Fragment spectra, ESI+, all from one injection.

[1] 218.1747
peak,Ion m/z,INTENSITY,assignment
1,84.0812,5.6,C5H10N+
2,86.0969,9.6,C5H12N+
3,88.0762,6.0,C4H10NO+
4,88.1126,6.1,C5H14N+
5,93.0703,5.0,C7H9+
6,95.0859,5.0,C7H11+
7,100.0397,17.9,C4H6NO2+
8,101.0237,42.8,C4H5O3+
9,102.0554,9.8,C4H8NO2+
10,109.1014,12.1,C8H13+
11,118.0864,25.3,C5H12NO2+
12,130.0862,4.4,C6H12NO2+ (loss of C5H12O)
13,137.0958,4.4,C9H13O+ (loss of C2H11NO2)
14,140.1433,17.0,C9H18N+ (loss of C2H6O3)
15,146.0599,13.5,
16,154.0861,57.5,
17,154.1225,90.6,C9H16NO+ (loss of C2H8O2)
18,155.0895,6.1,
19,155.1260,12.3,
20,158.1177,14.4,C8H16NO2+ (loss of C3H8O)
21,158.1538,75.5,C9H20NO+ (loss of C2H4O2)
22,159.1574,9.2,
23,172.0967,40.7,
24,172.1330,100.0,C9H18NO2+ (loss of C2H6O)
25,173.0994,4.0,
26,173.1368,11.3,
27,182.1175,5.4,
28,184.1330,4.1,C10H18NO2+ (loss of CH6O)
29,194.9434,28.5,
30,195.9431,4.4,
31,196.9398,4.7,
32,200.0909,20.1,
33,200.1280,17.4,
34,200.1643,39.1,C11H22NO2+ (loss of H2O)
35,201.1680,6.6,
36,218.1748,92.6,C11H24NO3+ (precursor)
The ion is C11H24NO3+. RT = 1.3 min

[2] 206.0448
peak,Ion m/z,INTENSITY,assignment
1,94.0656,4.5,
2,105.0337,4.4,C7H5O+
3,132.0444,3.5,
4,142.1226,2.7,
5,161.0708,3.8,
6,178.0498,90.2,C9H8NO3+ (loss of CO)
7,179.0532,9.9,
8,184.9691,3.2,
9,187.1230,3.9,
10,188.1275,2.7,
11,189.0660,4.4,
12,190.1224,3.9,
13,206.0447,100.0,C10H8NO4+ (precursor)
Ion C10H8NO4+, likely [M+H]+ of C10H7NO4; structure open. RT = 1.3 min.
Ranked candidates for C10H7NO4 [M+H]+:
- xanthurenic acid, O=C(O)c1cc(O)c2cccc(O)c2n1 (28%)
- not listed (72%)

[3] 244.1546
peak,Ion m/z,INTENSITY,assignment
1,81.0705,2.5,C6H9+
2,83.0498,5.3,C5H7O+
3,84.0813,14.0,C5H10N+
4,85.0290,42.8,C4H5O2+
5,86.0969,17.7,C5H12N+
6,91.0547,4.4,C7H7+
7,95.0859,2.5,C7H11+
8,100.0761,2.2,
9,101.0602,2.1,
10,112.0761,2.3,
11,116.0708,4.3,C5H10NO2+
12,121.0650,5.1,C8H9O+
13,126.0220,7.0,
14,129.1023,18.3,
15,144.1016,2.4,
16,154.1223,2.9,C9H16NO+ (loss of C3H6O3)
17,158.1174,6.6,C8H16NO2+ (loss of C4H6O2)
18,166.1226,21.2,C10H16NO+ (loss of C2H6O3)
19,167.1260,2.5,
20,171.0915,8.1,
21,175.1441,2.2,
22,180.1382,2.6,C11H18NO+ (loss of CH2O2 + H2O)
23,184.1331,60.6,C10H18NO2+ (loss of C2H4O2)
24,185.0809,12.2,C9H13O4+ (loss of C3H9N)
25,185.1367,7.5,
26,186.1489,17.4,C10H20NO2+ (loss of C2H2O2)
27,187.0862,2.2,
28,190.0744,2.8,
29,198.1137,2.1,
30,198.1484,2.3,
31,199.1809,2.7,
32,208.1325,2.3,
33,210.1490,3.1,
34,226.1429,3.0,
35,228.1588,6.9,
36,244.1541,100.0,C12H22NO4+ (precursor)
Lipid: CAR 5:1 (C12H21NO4, [M+H]+). RT = 1.3 min

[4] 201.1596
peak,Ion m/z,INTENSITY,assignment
1,81.0705,14.9,C6H9+
2,84.0814,9.0,C5H10N+
3,85.0654,8.6,C5H9O+
4,86.0607,6.2,C4H8NO+
5,86.0970,100.0,C5H12N+
6,87.1003,8.6,
7,88.0398,7.1,C3H6NO2+
8,93.0704,7.8,C7H9+
9,95.0859,12.9,C7H11+
10,97.0653,8.7,C6H9O+
11,98.0969,8.2,C6H12N+
12,107.0859,7.0,C8H11+ (loss of C2H10N2O2)
13,109.0651,6.4,C7H9O+ (loss of C3H12N2O)
14,114.0665,18.2,
15,114.0916,11.2,C6H12NO+ (loss of C4H9NO)
16,125.0962,5.9,
17,128.1071,56.1,C7H14NO+ (loss of C3H7NO)
18,131.1180,12.4,C6H15N2O+ (loss of C4H6O)
19,137.0601,9.0,
20,139.0041,7.0,
21,139.0751,6.0,
22,140.1071,8.0,C8H14NO+ (loss of C2H7NO)
23,142.1227,29.9,C8H16NO+ (loss of C2H5NO)
24,145.1335,78.3,C7H17N2O+ (loss of C3H4O)
25,146.1375,7.7,
26,154.0881,6.0,
27,155.9745,6.6,
28,158.1177,19.5,C8H16NO2+ (loss of C2H5N)
29,158.1539,38.4,C9H20NO+ (loss of HNCO)
30,159.1511,22.2,
31,165.0913,5.9,
32,183.1519,6.1,
33,184.1331,31.7,C10H18NO2+ (loss of NH3)
34,184.1721,6.9,
35,185.1096,8.1,
36,201.1594,70.7,C10H21N2O2+ (precursor)
Ion C10H21N2O2+, likely [M+H]+ of C10H20N2O2; structure open. RT = 1.4 min

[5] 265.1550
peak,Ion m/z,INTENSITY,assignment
1,84.0813,3.8,
2,86.0969,4.0,C5H12N+
3,94.0656,3.2,
4,105.0702,4.1,C8H9+
5,110.0717,6.5,
6,115.0868,6.6,C5H11N2O+
7,120.0810,100.0,C8H10N+
8,121.0843,9.9,
9,136.0771,3.8,
10,136.0885,8.9,
11,143.0705,3.8,
12,168.0628,4.1,
13,206.1171,3.2,
14,219.1492,4.5,C13H19N2O+ (loss of CH2O2)
15,243.0190,4.6,
16,248.1321,5.9,
The ion is C14H21N2O3+. Likely class: Carboxylic acids and derivatives. RT = 1.4 min

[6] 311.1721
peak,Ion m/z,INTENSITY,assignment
1,86.0969,3.9,C5H12N+
2,110.0716,100.0,C5H8N3+
3,111.0749,6.4,
4,114.0665,4.0,
5,140.0681,4.0,
6,156.0767,72.4,C6H10N3O2+
7,156.1019,11.3,C8H14NO2+
8,157.0809,4.8,
9,170.0923,3.2,
10,224.0663,13.6,
11,265.1658,6.9,C13H21N4O2+ (loss of CH2O2)
12,311.1719,30.3,C14H23N4O4+ (precursor)
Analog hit: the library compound | CCCCC(=O)NC(Cc1c[nH]cn1)C(=O)O | [M+H]+ | delta +71.0371 | +C3H5NO. Ion C14H23N4O4+, neutral C14H22N4O4. Treat the relationship as a lead only. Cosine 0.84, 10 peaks. RT = 1.4 min

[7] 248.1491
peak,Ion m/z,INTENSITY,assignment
1,81.0704,6.1,C6H9+
2,84.0813,4.2,C5H10N+
3,85.0290,4.9,C4H5O2+
4,86.0606,17.4,C4H8NO+
5,86.0969,10.4,C5H12N+
6,88.0398,4.7,C3H6NO2+
7,93.0704,4.4,C7H9+
8,105.0701,6.3,C8H9+
9,107.0859,6.9,C8H11+
10,114.0552,6.9,C5H8NO2+
11,121.1013,10.6,
12,124.0871,7.6,
13,131.0855,5.4,C10H11+
14,138.1274,8.7,C9H16N+
15,143.0702,5.0,C7H11O3+
16,146.0601,9.4,C9H8NO+
17,149.0962,9.0,C10H13O+ (loss of CH9NO4)
18,166.1226,41.7,C10H16NO+ (loss of CH6O4)
19,167.1067,6.0,C10H15O2+ (loss of CH7NO3)
20,167.1259,5.5,
21,172.1329,6.0,C9H18NO2+ (loss of C2H4O3)
22,177.0909,4.8,C11H13O2+ (loss of H9NO3)
23,184.1331,100.0,C10H18NO2+ (loss of CH2O2 + H2O)
24,185.1073,12.4,
25,185.1363,14.7,
26,188.0706,16.9,
27,189.0742,8.9,
28,194.1173,6.4,C11H16NO2+ (loss of 3 H2O)
29,202.1437,24.3,C10H20NO3+ (loss of CH2O2)
30,203.1470,4.4,
31,206.0942,7.5,
32,212.1280,14.3,C11H18NO3+ (loss of 2 H2O)
33,213.1119,7.4,C11H17O4+ (loss of H2O + NH3)
34,230.1385,23.7,C11H20NO4+ (loss of H2O)
35,245.0227,5.4,
36,248.1488,50.4,C11H22NO5+ (precursor)
Ion C11H22NO5+, likely [M+H]+ of C11H21NO5; structure open. Likely class: Carboxylic acids and derivatives. RT = 1.4 min

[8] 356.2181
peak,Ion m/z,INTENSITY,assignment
1,83.0609,5.3,C4H7N2+
2,84.0449,4.3,C4H6NO+
3,84.0814,5.1,C5H10N+
4,86.0970,11.7,C5H12N+
5,95.0608,30.2,C5H7N2+
6,110.0727,3.7,
7,112.0872,18.1,C5H10N3+
8,113.0712,10.5,C5H9N2O+
9,113.0906,3.2,
10,114.0665,40.6,C4H8N3O+
11,116.0708,28.1,C5H10NO2+
12,118.0867,3.1,C5H12NO2+
13,121.0762,8.7,C7H9N2+
14,123.0555,3.2,C6H7N2O+
15,129.0673,3.1,
16,138.1025,12.0,C7H12N3+
17,139.0863,3.2,C7H11N2O+
18,140.0683,4.3,
19,141.0657,4.0,C6H9N2O2+
20,156.1129,6.5,C7H14N3O+
21,170.0925,4.7,C7H12N3O2+
22,172.0603,7.9,C7H10NO4+
23,197.1286,6.9,C10H17N2O2+
24,215.1387,9.8,C10H19N2O3+
25,247.1445,3.4,C14H19N2O2+
26,266.1498,16.4,C13H20N3O3+ (loss of C4H10O2)
27,278.1064,4.4,
28,296.1968,5.2,C15H26N3O3+ (loss of C2H4O2)
29,310.1810,4.8,
30,321.1812,3.5,C17H25N2O4+ (loss of H2O + NH3)
31,327.1901,3.7,
32,338.1708,3.8,
33,338.2078,3.6,C17H28N3O4+ (loss of H2O)
34,339.1920,24.3,C17H27N2O5+ (loss of NH3)
35,340.1882,11.0,C16H26N3O5+ (loss of CH4)
36,356.2182,100.0,C17H30N3O5+ (precursor)
Ion formula probably C17H30N3O5+. RT = 1.4 min

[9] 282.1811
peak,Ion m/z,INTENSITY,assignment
1,95.0608,12.4,C5H7N2+
2,99.0808,2.9,C6H11O+
3,112.0872,2.0,
4,114.0664,15.0,C4H8N3O+
5,235.1442,1.8,
6,247.1438,7.4,C14H19N2O2+ (loss of H2O + NH3)
7,253.1544,18.8,C13H21N2O3+ (loss of CH3N)
8,254.1577,3.6,
9,265.1544,51.7,C14H21N2O3+ (loss of NH3)
10,266.1575,10.6,
11,282.1810,100.0,C14H24N3O3+ (precursor)
The ion is C14H24N3O3+. RT = 1.5 min.
Ranked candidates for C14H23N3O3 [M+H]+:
- O=C(O)CCCCCCCC(=O)NCCc1cnc[nH]1 (in silico) (12%)
- 3-(1H-imidazol-5-yl)-2-(octanoylamino)propanoic acid, CCCCCCCC(=O)NC(Cc1cnc[nH]1)C(=O)O (6%)
- His-C8:0, CCCCCCCC(=O)NC(Cc1ncc[nH]1)C(=O)O (5%)
- not listed (77%)

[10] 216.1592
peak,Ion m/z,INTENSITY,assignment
1,84.0813,8.6,C5H10N+
2,86.0606,10.4,C4H8NO+
3,86.0970,11.8,C5H12N+
4,88.1126,8.8,C5H14N+
5,93.0704,9.9,C7H9+
6,95.0860,13.1,C7H11+
7,97.1015,6.3,C7H13+
8,100.0761,15.6,C5H10NO+
9,107.0859,5.8,C8H11+
10,135.0805,12.9,C9H11O+ (loss of C2H11NO2)
11,140.1070,25.4,C8H14NO+ (loss of C3H8O2)
12,140.1432,4.9,C9H18N+ (loss of C2H4O3)
13,141.0656,4.6,
14,144.0809,9.7,
15,152.1434,6.5,C10H18N+ (loss of CH2O2 + H2O)
16,153.0910,10.9,C9H13O2+ (loss of C2H9NO)
17,157.0861,7.7,C8H13O3+ (loss of C3H9N)
18,158.1175,78.1,C8H16NO2+ (loss of C3H6O)
19,158.1537,15.1,C9H20NO+ (loss of C2H2O2)
20,159.1212,7.4,
21,160.0756,5.0,
22,163.0752,9.6,
23,170.1539,100.0,C10H20NO+ (loss of CH2O2)
24,171.0913,11.0,
25,171.1581,11.3,
26,172.1330,4.2,C9H18NO2+ (loss of C2H4O)
27,181.0859,4.4,
28,183.1015,4.2,
29,184.0680,8.6,
30,194.9435,14.2,
31,198.1482,6.0,
32,199.0965,13.4,
33,199.1803,7.4,
34,200.1279,11.2,C10H18NO3+ (loss of CH4)
35,200.1647,7.1,
36,216.1586,14.4,C11H22NO3+ (precursor)
The ion is C11H22NO3+. RT = 1.5 min

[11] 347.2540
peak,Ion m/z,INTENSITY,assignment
1,84.0813,4.2,C5H10N+
2,86.0969,100.0,C5H12N+
3,87.1002,6.8,
4,184.1331,3.5,
5,252.1955,3.1,
6,262.1646,3.6,
7,270.2059,13.9,C15H28NO3+ (loss of C2H7NO2)
8,287.2324,5.6,C15H31N2O3+ (loss of C2H4O2)
9,330.2256,3.9,
10,347.2538,51.6,C17H35N2O5+ (precursor)
Ion formula probably C17H35N2O5+. RT = 1.5 min

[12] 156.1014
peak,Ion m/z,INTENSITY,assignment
1,78.9977,4.3,
2,79.0548,10.8,C6H7+ (loss of C2H7NO2)
3,81.0705,5.1,C6H9+ (loss of C2H5NO2)
4,83.0861,100.0,C6H11+ (loss of C2H3NO2)
5,84.0814,6.3,C5H10N+ (loss of C3H4O2)
6,84.0893,7.9,
7,85.1017,8.0,C6H13+ (loss of C2HNO2)
8,86.0606,5.0,C4H8NO+ (loss of C4H6O)
9,86.0969,41.3,C5H12N+ (loss of C3H2O2)
10,91.0547,5.5,C7H7+ (loss of CH7NO2)
11,93.0703,31.4,C7H9+ (loss of CH5NO2)
12,95.0496,6.0,C6H7O+ (loss of C2H7NO)
13,95.0607,4.2,
14,95.0859,38.5,C7H11+ (loss of CH3NO2)
15,96.0892,3.7,
16,97.0080,17.2,
17,97.0652,11.9,C6H9O+ (loss of C2H5NO)
18,100.0397,11.3,C4H6NO2+ (loss of C4H8)
19,106.9922,26.6,
20,109.1014,6.9,
21,110.0716,60.7,
22,110.0967,29.9,C7H12N+ (loss of CH2O2)
23,111.0807,94.1,C7H11O+ (loss of CH3NO)
24,112.0838,9.1,
25,112.1122,4.6,C7H14N+ (loss of CO2)
26,121.0649,15.6,C8H9O+ (loss of H2O + NH3)
27,125.0026,52.6,
28,126.9557,3.1,
29,128.1070,39.1,C7H14NO+ (loss of CO)
30,128.1434,4.1,
31,129.0912,4.6,C7H13O2+ (loss of HCN)
32,129.1105,4.0,
33,138.0912,16.2,C8H12NO+ (loss of H2O)
34,139.0753,57.1,C8H11O2+ (loss of NH3)
35,140.0787,5.8,
36,156.1018,36.9,C8H14NO2+ (precursor)
The ion is C8H14NO2+. RT = 1.5 min

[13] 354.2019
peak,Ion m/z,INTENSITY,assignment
1,83.0609,4.3,C4H7N2+
2,86.0971,3.1,
3,95.0608,37.4,C5H7N2+
4,110.0716,3.4,
5,112.0872,100.0,C5H10N3+
6,113.0907,5.7,
7,114.0664,21.7,C4H8N3O+
8,123.0553,5.7,C6H7N2O+
9,124.0393,5.4,C6H6NO2+
10,124.0870,33.9,C6H10N3+
11,138.1025,12.0,C7H12N3+
12,154.0975,4.0,
13,168.0766,17.8,C7H10N3O2+
14,200.0405,16.5,
15,200.1029,7.0,C8H14N3O3+
16,268.0925,4.2,C11H14N3O5+ (loss of C6H14)
17,295.1283,3.3,
18,308.1962,7.6,C16H26N3O3+ (loss of CH2O2)
19,309.1292,5.6,
20,318.1802,6.2,
21,319.1308,5.8,
22,336.1913,11.5,C17H26N3O4+ (loss of H2O)
23,337.1397,18.0,
24,337.1806,3.5,
25,354.2019,58.9,C17H28N3O5+ (precursor)
Ion C17H28N3O5+, likely [M+H]+ of C17H27N3O5; structure open. RT = 1.6 min.
Ranked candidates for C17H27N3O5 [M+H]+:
- O=C(O)CCCCCCCCCC(=O)NC(Cc1cnc[nH]1)C(=O)O (in silico) (8%)
- CCCCCC1OC(O)CC1n1cnc(CC(NC(C)=O)C(=O)O)c1 (5%)
- not listed (87%)

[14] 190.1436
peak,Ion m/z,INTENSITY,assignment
1,88.0398,23.9,C3H6NO2+
2,93.0703,3.6,
3,95.0859,29.0,C7H11+ (loss of C2H9NO3)
4,109.1014,6.8,C8H13+ (loss of CH7NO3)
5,112.1123,67.4,C7H14N+ (loss of C2H6O3)
6,113.1156,6.1,
7,119.0856,3.8,
8,126.1278,10.2,C8H16N+ (loss of CH2O2 + H2O)
9,130.1226,100.0,C7H16NO+ (loss of C2H4O2)
10,131.1260,9.3,
11,137.0960,10.3,C9H13O+ (loss of 2 H2O + NH3)
12,154.1225,10.4,C9H16NO+ (loss of 2 H2O)
13,155.1065,4.9,C9H15O2+ (loss of H2O + NH3)
14,162.0548,6.4,
15,172.1330,51.3,C9H18NO2+ (loss of H2O)
16,173.1366,6.3,
17,190.1436,28.9,C9H20NO3+ (precursor)
The ion is C9H20NO3+. Likely class: Carboxylic acids and derivatives. RT = 1.6 min

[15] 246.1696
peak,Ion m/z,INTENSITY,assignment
1,81.0704,7.2,C6H9+
2,85.0289,96.1,C4H5O2+
3,86.0242,20.9,C3H4NO2+
4,86.0605,27.1,C4H8NO+
5,86.0969,71.0,C5H12N+
6,87.0445,11.7,C4H7O2+
7,87.1002,8.1,
8,98.0604,8.1,C5H8NO+
9,99.0809,6.6,C6H11O+
10,100.0760,31.1,C5H10NO+
11,102.0553,11.8,C4H8NO2+
12,105.0702,14.0,C8H9+
13,124.0870,22.0,
14,125.0597,6.2,C7H9O2+
15,130.1227,11.4,C7H16NO+
16,132.0292,56.5,C4H6NO4+
17,143.0704,14.3,C7H11O3+
18,156.1383,9.8,C9H18NO+ (loss of C3H6O3)
19,166.1226,8.2,C10H16NO+ (loss of C2H8O3)
20,182.1538,12.8,C11H20NO+ (loss of CH2O2 + H2O)
21,184.0677,9.3,
22,184.1331,26.4,C10H18NO2+ (loss of C2H6O2)
23,186.1487,10.4,C10H20NO2+ (loss of C2H4O2)
24,187.0966,17.2,C9H15O4+ (loss of C3H9N)
25,188.1644,14.3,C10H22NO2+ (loss of C2H2O2)
26,193.1219,6.2,C12H17O2+ (loss of 2 H2O + NH3)
27,200.1279,9.4,C10H18NO3+ (loss of C2H6O)
28,200.1644,20.4,C11H22NO2+ (loss of CH2O2)
29,202.1437,11.3,C10H20NO3+ (loss of C2H4O)
30,210.1487,31.5,C12H20NO2+ (loss of 2 H2O)
31,211.1325,10.0,C12H19O3+ (loss of H2O + NH3)
32,228.1592,42.5,C12H22NO3+ (loss of H2O)
33,229.1060,11.3,
34,229.1331,14.2,
35,230.1762,6.5,
36,246.1696,100.0,C12H24NO4+ (precursor)
The ion is C12H24NO4+. RT = 1.6 min

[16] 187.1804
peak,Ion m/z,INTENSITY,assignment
1,97.1015,8.2,C7H13+ (loss of C3H10N2O)
2,99.0808,26.0,C6H11O+ (loss of C4H12N2)
3,115.1119,23.7,C7H15O+ (loss of C3H8N2)
4,128.1070,15.6,C7H14NO+ (loss of C3H9N)
5,142.1226,19.9,C8H16NO+ (loss of C2H7N)
6,170.1537,100.0,C10H20NO+ (loss of NH3)
7,171.1572,14.0,
8,187.1803,29.8,C10H23N2O+ (precursor)
Ion C10H23N2O+, likely [M+H]+ of C10H22N2O; structure open. Likely class: Carboximidic acids and derivatives. RT = 1.6 min

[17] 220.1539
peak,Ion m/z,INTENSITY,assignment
1,81.0705,4.1,C6H9+
2,84.0451,3.4,
3,84.0813,3.7,C5H10N+
4,86.0970,26.4,C5H12N+
5,88.0398,85.5,C3H6NO2+
6,89.0430,3.6,
7,91.0545,6.6,C7H7+
8,102.0554,3.9,C4H8NO2+
9,105.0702,4.8,C8H9+
10,107.0859,4.0,C8H11+
11,118.0500,3.5,C4H8NO3+
12,119.0492,4.7,C8H7O+
13,120.0810,4.7,C8H10N+
14,121.0649,7.5,C8H9O+ (loss of C2H13NO3)
15,124.1122,13.3,C8H14N+ (loss of C2H8O4)
16,130.0651,5.1,
17,136.1122,4.0,C9H14N+ (loss of CH8O4)
18,138.1277,4.8,C9H16N+ (loss of CH6O4)
19,139.0752,6.7,C8H11O2+ (loss of C2H11NO2)
20,142.1226,64.6,C8H16NO+ (loss of C2H6O3)
21,143.1261,6.9,
22,144.0808,7.3,
23,145.0843,3.9,
24,148.0757,3.4,
25,158.0601,4.2,
26,160.1331,13.2,C8H18NO2+ (loss of C2H4O2)
27,166.1225,7.4,C10H16NO+ (loss of 3 H2O)
28,167.0701,5.4,
29,176.0705,7.0,
30,178.1227,7.3,
31,184.1331,34.7,C10H18NO2+ (loss of 2 H2O)
32,185.1362,4.7,
33,202.1436,15.9,C10H20NO3+ (loss of H2O)
34,203.1462,3.1,
35,204.1380,15.0,
36,220.1536,100.0,C10H22NO4+ (precursor)
The ion is C10H22NO4+. RT = 1.6 min

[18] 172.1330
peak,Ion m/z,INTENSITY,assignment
1,78.0632,3.4,
2,84.0813,8.0,C5H10N+ (loss of C4H8O2)
3,86.0969,3.4,
4,88.0398,7.8,C3H6NO2+ (loss of C6H12)
5,93.0703,3.3,
6,95.0859,19.9,C7H11+ (loss of C2H7NO2)
7,109.1015,5.1,C8H13+ (loss of CH5NO2)
8,112.1123,100.0,C7H14N+ (loss of C2H4O2)
9,113.1156,10.0,
10,126.1278,15.7,C8H16N+ (loss of CH2O2)
11,130.1227,26.9,C7H16NO+ (loss of C2H2O)
12,139.0752,3.8,
13,154.1225,11.6,C9H16NO+ (loss of H2O)
14,156.1019,7.6,C8H14NO2+ (loss of CH4)
15,156.1382,11.4,
16,172.1330,51.0,C9H18NO2+ (precursor)
The ion is C9H18NO2+. RT = 1.6 min

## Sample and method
Species named by the depositors: Homo sapiens
Instrument: Q Exactive
Preparation in this study: Soil swab extracts analysed by LC-MS/MS on a Q Exactive; injection blanks and an extraction blank included.
Run details: treatment: corpse decomposition; material: soil beneath corpse left hip; time: 14 days since placement; setting: pine forest; health: post rupture
Study: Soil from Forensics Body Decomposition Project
Keywords: Corpse, Swab, Decomposition
